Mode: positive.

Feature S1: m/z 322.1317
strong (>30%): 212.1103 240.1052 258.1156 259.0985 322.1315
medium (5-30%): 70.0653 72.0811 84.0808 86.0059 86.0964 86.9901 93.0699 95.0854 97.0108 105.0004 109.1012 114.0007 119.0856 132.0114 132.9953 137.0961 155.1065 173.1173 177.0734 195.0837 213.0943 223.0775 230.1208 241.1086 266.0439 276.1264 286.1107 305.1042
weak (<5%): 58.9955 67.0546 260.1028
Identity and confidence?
Likely formula C13H23NO6S ([M+H]+, ion C13H24NO6S+). Likely class: Carboxylic acids and derivatives. (p = 0.99). It comes off at 160 s.
Fragment ions: m/z 58.9955 C2H3S+; m/z 67.0546 C5H7+; m/z 70.0653 C4H8N+; m/z 72.0811 C4H10N+; m/z 84.0808 C5H10N+; m/z 86.0059 C3H4NS+; m/z 86.0964 C5H12N+; m/z 86.9901 C3H3OS+; m/z 93.0699 C7H9+; m/z 95.0854 C7H11+; m/z 97.0108 C5H5S+; m/z 105.0004 C3H5O2S+; m/z 109.1012 C8H13+; m/z 114.0007 C4H4NOS+; m/z 119.0856 C9H11+; m/z 132.0114 C4H6NO2S+; m/z 132.9953 C4H5O3S+; m/z 137.0961 C9H13O+; m/z 155.1065 C9H15O2+; m/z 173.1173 C9H17O3+; m/z 177.0734 C11H13S+; m/z 195.0837 C11H15OS+; m/z 212.1103 C11H18NOS+; m/z 213.0943 C11H17O2S+; m/z 230.1208 C11H20NO2S+; m/z 240.1052 C12H18NO2S+; m/z 258.1156 C12H20NO3S+; m/z 276.1264 C12H22NO4S+; m/z 286.1107 C13H20NO4S+; m/z 305.1042 C13H21O6S+; m/z 322.1315 precursor

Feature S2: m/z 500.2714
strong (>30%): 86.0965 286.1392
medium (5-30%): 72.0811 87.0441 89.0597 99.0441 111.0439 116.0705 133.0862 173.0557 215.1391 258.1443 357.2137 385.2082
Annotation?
Likely formula C22H37N5O8 ([M+H]+, ion C22H38N5O8+). (p = 0.96). It comes off at 162 s.
Chance of each structure for C22H37N5O8 [M+H]+: CCC(C)C(NC(=O)CNC(=O)C(N)CC(=O)O)C(=O)NC(C(=O)N1CCCC1C(=O)O)C(C)C (in silico): 0.12; something else: 0.88
Fragment ions: m/z 72.0811 C4H10N+; m/z 86.0965 C5H12N+; m/z 87.0441 C4H7O2+; m/z 89.0597 C4H9O2+; m/z 99.0441 C5H7O2+; m/z 111.0439 C6H7O2+; m/z 116.0705 C5H10NO2+; m/z 133.0862 C6H13O3+; m/z 173.0557 C6H9N2O4+; m/z 215.1391 C10H19N2O3+; m/z 258.1443 C11H20N3O4+; m/z 286.1392 C12H20N3O5+; m/z 357.2137 C16H29N4O5+; m/z 385.2082 C17H29N4O6+

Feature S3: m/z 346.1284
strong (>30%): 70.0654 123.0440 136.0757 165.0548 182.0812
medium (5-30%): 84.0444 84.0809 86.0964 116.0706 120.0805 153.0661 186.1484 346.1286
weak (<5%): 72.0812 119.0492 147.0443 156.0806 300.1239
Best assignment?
Ion formula C18H20NO6+; adduct and structure open. Likely class: Carboxylic acids and derivatives. (p = 1.00). It comes off at 158 s.
Fragment ions: m/z 70.0654 C4H8N+; m/z 72.0812 C4H10N+; m/z 84.0444 C4H6NO+; m/z 84.0809 C5H10N+; m/z 86.0964 C5H12N+; m/z 116.0706 C5H10NO2+; m/z 119.0492 C8H7O+; m/z 120.0805 C8H10N+; m/z 123.0440 C7H7O2+; m/z 136.0757 C8H10NO+; m/z 147.0443 C9H7O2+; m/z 156.0806 C11H10N+; m/z 165.0548 C9H9O3+; m/z 182.0812 C9H12NO3+; m/z 300.1239 C17H18NO4+; m/z 346.1286 precursor

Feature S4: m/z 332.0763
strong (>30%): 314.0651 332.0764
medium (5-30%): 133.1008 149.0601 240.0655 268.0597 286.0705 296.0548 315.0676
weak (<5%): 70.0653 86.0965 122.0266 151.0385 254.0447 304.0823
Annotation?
Ion formula C16H14NO7+; adduct and structure open. (p = 1.00). It comes off at 171 s.
Fragment ions: m/z 70.0653 C4H8N+; m/z 149.0601 C9H9O2+; m/z 151.0385 C8H7O3+; m/z 240.0655 C14H10NO3+; m/z 254.0447 C14H8NO4+; m/z 268.0597 C15H10NO4+; m/z 286.0705 C15H12NO5+; m/z 296.0548 C16H10NO5+; m/z 304.0823 C15H14NO6+; m/z 314.0651 C16H12NO6+; m/z 332.0764 precursor

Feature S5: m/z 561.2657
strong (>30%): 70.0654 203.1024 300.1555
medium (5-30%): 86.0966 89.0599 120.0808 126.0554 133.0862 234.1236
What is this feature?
Likely formula C26H36N6O8 ([M+H]+, ion C26H37N6O8+). Likely class: Polypeptides. (p = 0.98). It comes off at 162 s.
Chance of each structure for C26H36N6O8 [M+H]+: NC(=O)CC(N)C(=O)NC(Cc1ccccc1)C(=O)N1CCCC1C(=O)N1CCCC1C(=O)NC(CO)C(=O)O (in silico): 0.22; something else: 0.78
Fragment ions: m/z 70.0654 C4H8N+; m/z 86.0966 C5H12N+; m/z 89.0599 C4H9O2+; m/z 120.0808 C8H10N+; m/z 126.0554 C6H8NO2+; m/z 133.0862 C6H13O3+; m/z 203.1024 C8H15N2O4+; m/z 234.1236 C12H16N3O2+; m/z 300.1555 C13H22N3O5+

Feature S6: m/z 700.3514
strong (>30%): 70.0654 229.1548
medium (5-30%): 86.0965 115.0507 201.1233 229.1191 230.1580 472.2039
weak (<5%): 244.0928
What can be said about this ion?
Likely formula C30H49N7O12 ([M+H]+, ion C30H50N7O12+). Likely class: Polypeptides. (p = 0.96). It comes off at 170 s.
Fragment ions: m/z 70.0654 C4H8N+; m/z 86.0965 C5H12N+; m/z 115.0507 C4H7N2O2+; m/z 201.1233 C9H17N2O3+; m/z 229.1548 C11H21N2O3+; m/z 244.0928 C9H14N3O5+; m/z 472.2039 C19H30N5O9+

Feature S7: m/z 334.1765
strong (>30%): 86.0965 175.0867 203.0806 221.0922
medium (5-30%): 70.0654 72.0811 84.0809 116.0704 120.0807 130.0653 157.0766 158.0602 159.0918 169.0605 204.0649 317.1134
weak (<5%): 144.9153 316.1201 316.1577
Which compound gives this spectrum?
Likely formula C17H23N3O4 ([M+H]+, ion C17H24N3O4+). (p = 0.94). It comes off at 157 s.
Chance of each structure for C17H23N3O4 [M+H]+: CC(C)CC(N)C(=O)NC(CC1C(=O)Nc2ccccc21)C(=O)O (in silico): 0.11; something else: 0.89
Fragment ions: m/z 70.0654 C4H8N+; m/z 72.0811 C4H10N+; m/z 84.0809 C5H10N+; m/z 86.0965 C5H12N+; m/z 116.0704 C5H10NO2+; m/z 120.0807 C8H10N+; m/z 130.0653 C9H8N+; m/z 157.0766 C10H9N2+; m/z 158.0602 C10H8NO+; m/z 159.0918 C10H11N2+; m/z 169.0605 C7H9N2O3+; m/z 175.0867 C10H11N2O+; m/z 203.0806 C11H11N2O2+; m/z 204.0649 C11H10NO3+; m/z 221.0922 C11H13N2O3+

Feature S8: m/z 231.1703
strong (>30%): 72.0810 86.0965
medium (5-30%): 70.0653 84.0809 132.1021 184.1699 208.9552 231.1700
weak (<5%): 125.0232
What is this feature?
[M+H]+ of C11H22N2O3. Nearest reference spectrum ValylIsoleucine, CCC(C)C(NC(=O)C(N)C(C)C)C(=O)O; the fit is partial, so an isomer is as likely. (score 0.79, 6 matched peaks). It comes off at 156 s.
Fragment ions: m/z 70.0653 C4H8N+; m/z 72.0810 C4H10N+; m/z 84.0809 C5H10N+; m/z 86.0965 C5H12N+; m/z 132.1021 C6H14NO2+; m/z 231.1700 precursor

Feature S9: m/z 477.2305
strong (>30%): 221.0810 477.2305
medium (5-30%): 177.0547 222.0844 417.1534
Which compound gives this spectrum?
Likely formula C20H38O11 ([M+Na]+, ion C20H38NaO11+). This ion alone may not settle the call. (p = 0.90). It comes off at 155 s.
Fragment ions: m/z 177.0547 C10H9O3+; m/z 221.0810 C12H13O4+; m/z 477.2305 precursor

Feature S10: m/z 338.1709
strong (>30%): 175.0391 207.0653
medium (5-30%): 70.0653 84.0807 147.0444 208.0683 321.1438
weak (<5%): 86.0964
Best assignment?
Ion formula C16H24N3O5+; adduct and structure open. (p = 0.98). It comes off at 168 s.
Fragment ions: m/z 70.0653 C4H8N+; m/z 84.0807 C5H10N+; m/z 86.0964 C5H12N+; m/z 147.0444 C9H7O2+; m/z 175.0391 C10H7O3+; m/z 207.0653 C11H11O4+; m/z 321.1438 C16H21N2O5+

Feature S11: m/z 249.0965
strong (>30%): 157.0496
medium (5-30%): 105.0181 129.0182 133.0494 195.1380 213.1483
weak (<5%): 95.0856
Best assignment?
Likely formula C10H16O7 ([M+H]+, ion C10H17O7+). Likely class: Carboxylic acids and derivatives. (p = 0.96). It comes off at 163 s.
Chance of each structure for C10H16O7 [M+H]+: 5-ethoxy-3-ethoxycarbonyl-3-hydroxy-5-oxopentanoic acid, CCOC(=O)CC(O)(CC(=O)O)C(=O)OCC: 0.18; CCOC(=O)CC(O)(CC(=O)OCC)C(=O)O: 0.16; something else: 0.66
Fragment ions: m/z 95.0856 C7H11+; m/z 105.0181 C3H5O4+; m/z 129.0182 C5H5O4+; m/z 133.0494 C5H9O4+; m/z 157.0496 C7H9O4+

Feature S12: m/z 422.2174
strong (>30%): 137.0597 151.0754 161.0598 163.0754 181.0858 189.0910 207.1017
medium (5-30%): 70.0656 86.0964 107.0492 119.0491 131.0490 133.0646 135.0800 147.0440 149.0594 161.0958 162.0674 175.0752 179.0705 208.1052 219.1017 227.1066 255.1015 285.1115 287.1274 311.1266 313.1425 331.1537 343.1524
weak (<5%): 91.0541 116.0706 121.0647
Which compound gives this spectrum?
Likely formula C22H28O7 ([M+NH4]+, ion C22H32NO7+). (p = 0.97). It comes off at 159 s.
Fragment ions: m/z 91.0541 C7H7+; m/z 107.0492 C7H7O+; m/z 119.0491 C8H7O+; m/z 121.0647 C8H9O+; m/z 131.0490 C9H7O+; m/z 133.0646 C9H9O+; m/z 135.0800 C9H11O+; m/z 137.0597 C8H9O2+; m/z 147.0440 C9H7O2+; m/z 149.0594 C9H9O2+; m/z 151.0754 C9H11O2+; m/z 161.0598 C10H9O2+; m/z 161.0958 C11H13O+; m/z 162.0674 C10H10O2+•; m/z 163.0754 C10H11O2+; m/z 175.0752 C11H11O2+; m/z 179.0705 C10H11O3+; m/z 181.0858 C10H13O3+; m/z 189.0910 C12H13O2+; m/z 207.1017 C12H15O3+; m/z 219.1017 C13H15O3+; m/z 227.1066 C15H15O2+; m/z 287.1274 C17H19O4+; m/z 311.1266 C19H19O4+; m/z 313.1425 C19H21O4+; m/z 331.1537 C19H23O5+

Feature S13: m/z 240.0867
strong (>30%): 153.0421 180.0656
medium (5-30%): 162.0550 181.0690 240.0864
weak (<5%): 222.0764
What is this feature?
Likely formula C11H13NO5 ([M+H]+, ion C11H14NO5+). Likely class: Carboxylic acids and derivatives. (p = 1.00). It comes off at 156 s.
Chance of each structure for C11H13NO5 [M+H]+: COC(=O)C(C)Nc1cc(C(=O)O)ccc1O (in silico): 0.20; something else: 0.80
Fragment ions: m/z 153.0421 C7H7NO3+•; m/z 162.0550 C9H8NO2+; m/z 180.0656 C9H10NO3+; m/z 222.0764 C11H12NO4+; m/z 240.0864 precursor

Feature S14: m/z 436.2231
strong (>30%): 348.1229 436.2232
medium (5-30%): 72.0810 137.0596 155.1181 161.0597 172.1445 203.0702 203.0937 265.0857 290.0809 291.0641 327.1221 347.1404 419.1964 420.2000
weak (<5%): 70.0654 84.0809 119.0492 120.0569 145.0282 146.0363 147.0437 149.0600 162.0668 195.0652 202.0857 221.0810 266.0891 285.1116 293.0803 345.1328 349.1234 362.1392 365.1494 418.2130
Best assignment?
Likely formula C25H29N3O4 ([M+H]+, ion C25H30N3O4+). (p = 0.94). It comes off at 168 s.
Chance of each structure for C25H29N3O4 [M+H]+: Cadabicine, O=C1C=Cc2ccc(O)c(c2)Oc2ccc(cc2)C=CC(=O)NCCCNCCCCN1: 0.28; O=C1C=Cc2ccc(cc2)Oc2cc(ccc2O)C=CC(=O)NCCCNCCCCN1 (in silico): 0.08; something else: 0.64
Fragment ions: m/z 70.0654 C4H8N+; m/z 72.0810 C4H10N+; m/z 84.0809 C5H10N+; m/z 119.0492 C8H7O+; m/z 137.0596 C8H9O2+; m/z 145.0282 C9H5O2+; m/z 146.0363 C9H6O2+•; m/z 147.0437 C9H7O2+; m/z 149.0600 C9H9O2+; m/z 155.1181 C8H15N2O+; m/z 161.0597 C10H9O2+; m/z 162.0668 C8H8N3O+; m/z 172.1445 C8H18N3O+; m/z 195.0652 C10H11O4+; m/z 202.0857 C12H12NO2+; m/z 203.0702 C12H11O3+; m/z 203.0937 C12H13NO2+•; m/z 221.0810 C12H13O4+; m/z 265.0857 C17H13O3+; m/z 285.1116 C17H17O4+; m/z 290.0809 C18H12NO3+; m/z 293.0803 C18H13O4+; m/z 327.1221 C17H17N3O4+•; m/z 347.1404 C21H19N2O3+; m/z 348.1229 C21H18NO4+; m/z 362.1392 C22H20NO4+; m/z 365.1494 C21H21N2O4+; m/z 418.2130 C25H28N3O3+; m/z 419.1964 C25H27N2O4+; m/z 436.2232 precursor

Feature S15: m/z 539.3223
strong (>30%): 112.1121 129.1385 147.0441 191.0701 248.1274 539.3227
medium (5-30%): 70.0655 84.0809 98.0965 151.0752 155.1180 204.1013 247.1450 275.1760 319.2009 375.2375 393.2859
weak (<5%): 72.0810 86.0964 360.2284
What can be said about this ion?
Likely formula C30H42N4O5 ([M+H]+, ion C30H43N4O5+). (p = 0.96). It comes off at 165 s.
Chance of each structure for C30H42N4O5 [M+H]+: COc1ccc(C=CC(=O)N2CCCCNCCCNC(c3ccc(O)cc3)CC(=O)NCCC2)cc1OC (in silico): 0.13; something else: 0.87
Fragment ions: m/z 70.0655 C4H8N+; m/z 72.0810 C4H10N+; m/z 84.0809 C5H10N+; m/z 86.0964 C5H12N+; m/z 98.0965 C6H12N+; m/z 112.1121 C7H14N+; m/z 129.1385 C7H17N2+; m/z 147.0441 C9H7O2+; m/z 151.0752 C9H11O2+; m/z 155.1180 C8H15N2O+; m/z 191.0701 C11H11O3+; m/z 204.1013 C12H14NO2+; m/z 247.1450 C14H19N2O2+; m/z 248.1274 C14H18NO3+; m/z 275.1760 C16H23N2O2+; m/z 319.2009 C18H27N2O3+; m/z 360.2284 C20H30N3O3+; m/z 375.2375 C20H31N4O3+; m/z 393.2859 C21H37N4O3+; m/z 539.3227 precursor

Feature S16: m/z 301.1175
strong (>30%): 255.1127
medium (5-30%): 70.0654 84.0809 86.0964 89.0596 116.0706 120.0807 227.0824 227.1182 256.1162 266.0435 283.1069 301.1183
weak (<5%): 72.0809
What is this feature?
Tentative composition C16H17N2O4+. (p = 0.59). It comes off at 161 s.
Fragment ions: m/z 70.0654 C4H8N+; m/z 72.0809 C4H10N+; m/z 84.0809 C5H10N+; m/z 116.0706 C5H10NO2+; m/z 120.0807 C8H10N+; m/z 227.0824 C13H11N2O2+; m/z 227.1182 C14H15N2O+; m/z 255.1127 C15H15N2O2+; m/z 283.1069 C16H15N2O3+; m/z 301.1183 precursor

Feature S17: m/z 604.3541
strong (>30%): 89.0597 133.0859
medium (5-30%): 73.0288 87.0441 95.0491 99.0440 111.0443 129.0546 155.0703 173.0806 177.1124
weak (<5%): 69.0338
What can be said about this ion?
Likely formula C26H50O14 ([M+NH4]+, ion C26H54NO14+). (p = 0.95). It comes off at 171 s.
Fragment ions: m/z 69.0338 C4H5O+; m/z 73.0288 C3H5O2+; m/z 87.0441 C4H7O2+; m/z 89.0597 C4H9O2+; m/z 95.0491 C6H7O+; m/z 99.0440 C5H7O2+; m/z 111.0443 C6H7O2+; m/z 129.0546 C6H9O3+; m/z 133.0859 C6H13O3+; m/z 155.0703 C8H11O3+; m/z 173.0806 C8H13O4+; m/z 177.1124 C8H17O4+

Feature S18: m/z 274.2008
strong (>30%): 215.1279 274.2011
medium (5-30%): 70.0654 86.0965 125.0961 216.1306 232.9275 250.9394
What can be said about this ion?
Likely formula C14H28NO4 ([M]+, ion C14H28NO4+). Likely class: Organonitrogen compounds. (p = 0.93). It comes off at 162 s.
Chance of each structure for C14H28NO4 [M]+: 2-(8-carboxyoctanoyloxy)ethyl-trimethylazanium, C[N+](C)(C)CCOC(=O)CCCCCCCC(=O)O (in silico): 0.21; something else: 0.79
Fragment ions: m/z 70.0654 C4H8N+; m/z 86.0965 C5H12N+; m/z 125.0961 C8H13O+; m/z 215.1279 C11H19O4+; m/z 274.2011 precursor

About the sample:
Species: Homo sapiens
Mass spectrometer: Q Exactive
Preparation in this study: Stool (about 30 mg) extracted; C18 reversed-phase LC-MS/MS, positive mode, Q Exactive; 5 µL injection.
Sample: material: feces; clinical group: inflammatory bowel disease; method: C18 reversed-phase, positive mode, Q Exactive
Data set: SEED - Hyperbaric
